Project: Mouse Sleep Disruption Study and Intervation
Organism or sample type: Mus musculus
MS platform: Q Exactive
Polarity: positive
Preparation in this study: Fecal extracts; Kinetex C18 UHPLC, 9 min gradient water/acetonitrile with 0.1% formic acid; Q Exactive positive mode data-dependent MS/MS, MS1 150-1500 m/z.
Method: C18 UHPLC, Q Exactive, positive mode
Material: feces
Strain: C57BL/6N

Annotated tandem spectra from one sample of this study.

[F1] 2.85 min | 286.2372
{"peak_list": [[70.065, 89, "C4H8N+"], [81.070, 25, "C6H9+"], [86.096, 31, "C5H12N+"], [95.086, 26, "C7H11+"], [128.107, 18, "C7H14NO+"], [184.170, 19, "C11H22NO+"], [250.216, 63, "C16H28NO+"], [268.227, 425, "C16H30NO2+"], [269.230, 81], [286.237, 1000, "precursor"]]}
Ion C16H32NO3+, likely [M+H]+ of C16H31NO3; structure open. Confidence 0.86.
Structure candidates for C16H31NO3 [M+H]+, most likely first: CC1NC(CCCCCCCCCC(=O)O)CCC1O (in silico) 0.13 | something else 0.87

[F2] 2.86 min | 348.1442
{"peak_list": [[221.096, 56, "C16H13O+"], [249.091, 116, "C17H13O2+"], [267.101, 312, "C17H15O3+"], [268.104, 71], [295.096, 1000, "C18H15O4+"], [296.099, 231], [313.106, 101, "C18H17O5+"]]}
Ion formula C18H22NO6+; adduct and structure open. Confidence 0.99.

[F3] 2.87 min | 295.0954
{"peak_list": [[69.070, 19], [81.070, 24, "C6H9+"], [84.081, 20], [86.097, 34], [95.085, 24], [107.049, 42, "C7H7O+"], [107.085, 21], [109.101, 21], [120.081, 21], [151.112, 21], [207.081, 29, "C15H11O+"], [221.096, 128, "C16H13O+"], [222.100, 20], [225.091, 66, "C15H13O2+"], [249.091, 242, "C17H13O2+"], [250.094, 40], [253.086, 21, "C16H13O3+"], [267.101, 440, "C17H15O3+"], [268.105, 96], [277.086, 72, "C18H13O3+"], [277.216, 20], [295.096, 1000, "precursor"]]}
Ion formula C18H15O4+; adduct and structure open. Confidence 1.00.

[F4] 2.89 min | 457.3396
{"peak_list": [[70.065, 93, "C4H8N+"], [72.081, 239, "C4H10N+"], [84.081, 43, "C5H10N+"], [86.096, 1000, "C5H12N+"], [87.100, 44], [132.102, 62, "C6H14NO2+"], [185.165, 279, "C10H21N2O+"], [199.180, 183, "C11H23N2O+"], [213.160, 233, "C11H21N2O2+"], [227.176, 137, "C12H23N2O2+"], [231.170, 117, "C11H23N2O3+"], [245.186, 187, "C12H25N2O3+"]]}
Ion C23H45N4O5+, likely [M+H]+ of C23H44N4O5; structure open. Confidence 0.99.

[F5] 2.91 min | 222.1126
{"peak_list": [[58.066, 355, "C3H8N+"], [59.073, 62], [90.976, 63], [91.054, 187, "C7H7+"], [93.070, 74, "C7H9+"], [95.085, 82, "C7H11+"], [107.086, 35, "C8H11+"], [109.101, 38, "C8H13+"], [119.049, 445, "C8H7O+"], [119.086, 175, "C9H11+"], [121.065, 40, "C8H9O+"], [135.044, 125, "C8H7O2+"], [159.116, 120], [161.133, 90], [162.055, 35, "C9H8NO2+"], [163.039, 202, "C9H7O3+"], [165.151, 38], [176.980, 87], [178.122, 473, "C11H16NO+"], [185.133, 34], [199.997, 79], [222.112, 1000, "precursor"]]}
Ion formula C12H16NO3+; adduct and structure open. Confidence 1.00.

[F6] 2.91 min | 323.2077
{"peak_list": [[59.050, 1000, "C3H7O+"], [86.097, 57], [103.075, 128], [117.091, 59, "C6H13O2+"], [131.070, 696, "C6H11O3+"], [132.073, 45]]}
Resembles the [M+H]+ spectrum of PPG (5) (CC(O)COC(C)COC(C)COC(C)COC(C)CO, m/z 309.2272); the precursor differs by +O -H2. Likely C15H30O7, observed as [M+H]+. Probably CH2 oxidized to a carbonyl; the site is not known. Treat the relationship as a lead only.

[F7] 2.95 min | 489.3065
{"peak_list": [[70.065, 133, "C4H8N+"], [86.096, 1000, "C5H12N+"], [87.100, 44], [116.071, 425, "C5H10NO2+"], [120.081, 450], [229.155, 310, "C11H21N2O3+"], [233.165, 735, "C14H21N2O+"], [234.168, 112], [261.159, 688, "C15H21N2O2+"], [262.163, 120], [374.244, 70, "C21H32N3O3+"]]}
Ion C26H41N4O5+, likely [M+H]+ of C26H40N4O5; structure open. Confidence 0.99.
Structure candidates for C26H40N4O5 [M+H]+, most likely first: CCC(C)C(N)C(=O)NC(Cc1ccccc1)C(=O)NC(C(=O)N1CCCC1C(=O)O)C(C)CC (in silico) 0.09 | CCC(C)C(N)C(=O)NC(Cc1ccccc1)C(=O)NC(CC(C)C)C(=O)N1CCCC1C(=O)O (in silico) 0.03 | CCC(C)C(NC(=O)C(Cc1ccccc1)NC(=O)C(N)CC(C)C)C(=O)N1CCCC1C(=O)O (in silico) 0.03 | something else 0.85

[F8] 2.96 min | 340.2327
{"peak_list": [[59.050, 772, "C3H7O+"], [103.075, 162, "C5H11O2+"], [117.091, 62, "C6H13O2+"], [131.070, 1000, "C6H11O3+"], [132.074, 68], [189.112, 40], [217.071, 51], [323.206, 64, "C15H31O7+"]]}
Ion C15H34NO7+, likely [M+NH4]+ of C15H30O7; structure open. Confidence 1.00.
Structure candidates for C15H30O7 [M+NH4]+, most likely first: CC(O)COC(C)COC(C)COC(C)COC(C)C(=O)O (in silico) 0.17 | something else 0.83

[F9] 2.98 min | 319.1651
{"peak_list": [[124.076, 42, "C7H10NO+"], [148.076, 930, "C9H10NO+"], [149.079, 86], [166.086, 1000, "C9H12NO2+"], [167.090, 108], [176.070, 42, "C10H10NO2+"], [194.081, 547, "C10H12NO3+"], [195.084, 59], [231.150, 44, "C14H19N2O+"], [273.159, 298, "C16H21N2O2+"], [274.162, 67], [301.154, 179, "C17H21N2O3+"], [302.157, 40], [319.165, 47, "precursor"]]}
Ion formula C17H23N2O4+; adduct and structure open. Confidence 1.00.

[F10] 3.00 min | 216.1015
{"peak_list": [[69.070, 72, "C5H9+"], [70.065, 490, "C4H8N+"], [71.069, 150], [71.086, 67], [81.070, 256, "C6H9+"], [91.054, 603, "C7H7+"], [95.085, 159, "C7H11+"], [107.085, 68, "C8H11+"], [116.071, 507, "C5H10NO2+"], [117.075, 394], [133.101, 254, "C10H13+"], [135.117, 79], [138.055, 67, "C7H8NO2+"], [151.112, 93], [155.070, 75], [156.081, 206, "C11H10N+"], [160.081, 81], [173.082, 216], [174.091, 90, "C11H12NO+"], [193.086, 239], [198.149, 371], [216.102, 1000, "precursor"]]}
Ion formula C13H14NO2+; adduct and structure open. Confidence 0.91.

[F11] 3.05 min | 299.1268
{"peak_list": [[107.049, 762, "C7H7O+ (*Cc1cccc(O)c1)"], [108.052, 51], [121.065, 51, "C8H9O+"], [130.065, 62], [133.065, 1000, "C9H9O+"], [134.068, 95], [145.065, 104, "C10H9O+"], [149.060, 85, "C9H9O2+"], [159.080, 46, "C11H11O+"], [235.112, 45, "C17H15O+"], [245.096, 98, "C18H13O+"], [263.106, 205, "C18H15O2+"], [264.110, 53], [281.116, 105, "C18H17O3+"]]}
Level 2: Enterolactone | C18H18O4 | [M+H]+ | O=C1OCC(Cc2cccc(O)c2)C1Cc1cccc(O)c1

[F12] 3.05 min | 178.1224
{"peak_list": [[58.066, 202, "C3H8N+"], [91.054, 114, "C7H7+"], [119.049, 455, "C8H7O+"], [120.052, 41], [145.028, 19], [178.123, 1000, "precursor"]]}
Ion formula C11H16NO+; adduct and structure open. Likely class: Benzene and substituted derivatives. Confidence 1.00.
Structure candidates for C11H16NO [M]+, most likely first: (3-formylphenyl)methyl-trimethylazanium, C[N+](C)(C)Cc1cccc(C=O)c1 0.34 | (2-formylphenyl)methyl-trimethylazanium, C[N+](C)(C)Cc1ccccc1C=O 0.27 | trimethyl(phenacyl)azanium, C[N+](C)(C)CC(=O)c1ccccc1 0.16 | (4-formylphenyl)methyl-trimethylazanium, C[N+](C)(C)Cc1ccc(C=O)cc1 0.04 | something else 0.19
